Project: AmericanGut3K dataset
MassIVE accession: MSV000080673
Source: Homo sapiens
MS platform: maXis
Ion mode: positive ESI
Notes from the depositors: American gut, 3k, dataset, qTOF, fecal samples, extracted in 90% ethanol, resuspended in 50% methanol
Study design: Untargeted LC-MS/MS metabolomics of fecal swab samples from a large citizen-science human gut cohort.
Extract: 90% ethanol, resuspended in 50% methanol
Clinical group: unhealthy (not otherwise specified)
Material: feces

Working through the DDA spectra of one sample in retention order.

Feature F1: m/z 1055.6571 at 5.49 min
203.1854 [5] 229.1562 [4] 236.0903 [7][C12H14NO4+] 321.2614 [6][C17H37O5+] 339.2688 [12][C24H35O+] 340.2641 [4][C23H34NO+] 492.3085 [100][C31H42NO4+] 493.3110 [29] 494.3196 [7] 510.3228 [29] 511.3217 [12] 526.3217 [5] 528.3314 [79] 529.3341 [23] 1055.6659 [12][C62H91N2O12+ precursor]
-> Ion formula C62H91N2O12+; adduct and structure open. Estimated probability 0.92.

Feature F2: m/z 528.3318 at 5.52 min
136.0381 [6][C7H6NO2+] 215.1802 [7][C16H23+] 218.0817 [6][C12H12NO3+] 236.0911 [7][C12H14NO4+] 321.2572 [5][C24H33+] 337.2537 [9][C24H33O+] 339.2688 [14][C24H35O+] 355.2625 [6][C24H35O2+] 490.2959 [9] 492.3112 [100][C31H42NO4+ (loss of 2 H2O)] 493.3137 [36] 494.3152 [6] 508.3063 [32] 509.3107 [12] 510.3214 [38][C31H44NO5+ (loss of H2O)] 511.3256 [12] 526.3173 [7] 528.3336 [17][C31H46NO6+ precursor]
-> Ion formula C31H46NO6+; adduct and structure open. Estimated probability 1.00.

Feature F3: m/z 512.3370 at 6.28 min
121.1008 [5][C9H13+] 135.1158 [6][C10H15+] 136.0386 [6][C7H6NO2+] 149.1308 [9] 163.1460 [4] 177.1271 [7][C12H17O+] 218.0825 [5] 227.2002 [43][C14H27O2+] 228.2039 [12] 236.0930 [6] 323.2746 [8][C24H35+] 341.2841 [19][C24H37O+] 342.2870 [5] 494.3266 [100][C31H44NO4+ (loss of H2O)] 495.3297 [36] 496.3340 [8] 512.3372 [12][C31H46NO5+ precursor]
-> Likely formula C31H45NO5 ([M+H]+, ion C31H46NO5+). Estimated probability 0.98.
Chance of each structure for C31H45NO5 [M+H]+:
  0.12 CC(CCC(=O)Nc1ccc(O)c(C(=O)O)c1)C1CCC2C3CCC4CC(O)CCC4(C)C3CCC12C (in silico)
  0.88 something else

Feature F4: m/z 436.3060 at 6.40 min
136.0384 [13][C7H6NO2+] 418.2968 [100][C25H40NO4+ (loss of H2O)] 419.2982 [21] 434.2539 [5]
-> Likely formula C25H41NO5 ([M+H]+, ion C25H42NO5+). Estimated probability 0.97.
Chance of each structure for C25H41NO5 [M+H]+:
  0.21 CCCCCCC(O)CCCCCCCCCCC(=O)Nc1ccc(O)c(C(=O)O)c1 (in silico)
  0.79 something else

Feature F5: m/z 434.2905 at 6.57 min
85.1007 [5][C6H13+] 95.0821 [6] 97.1005 [5][C7H13+] 98.9826 [5] 123.1122 [5] 136.0383 [72][C7H6NO2+] 137.0401 [5] 141.1261 [14][C9H17O+] 154.0491 [15][C7H8NO3+] 165.1278 [6][C11H17O+] 253.2486 [8] 263.2367 [5][C18H31O+] 281.2463 [8][C18H33O2+] 299.2603 [38][C21H33N+•] 300.2624 [10] 416.2812 [39][C25H38NO4+ (loss of H2O)] 417.2833 [8] 434.2897 [100][C25H40NO5+ precursor]
-> Likely formula C25H39NO5 ([M+H]+, ion C25H40NO5+). Estimated probability 0.93.
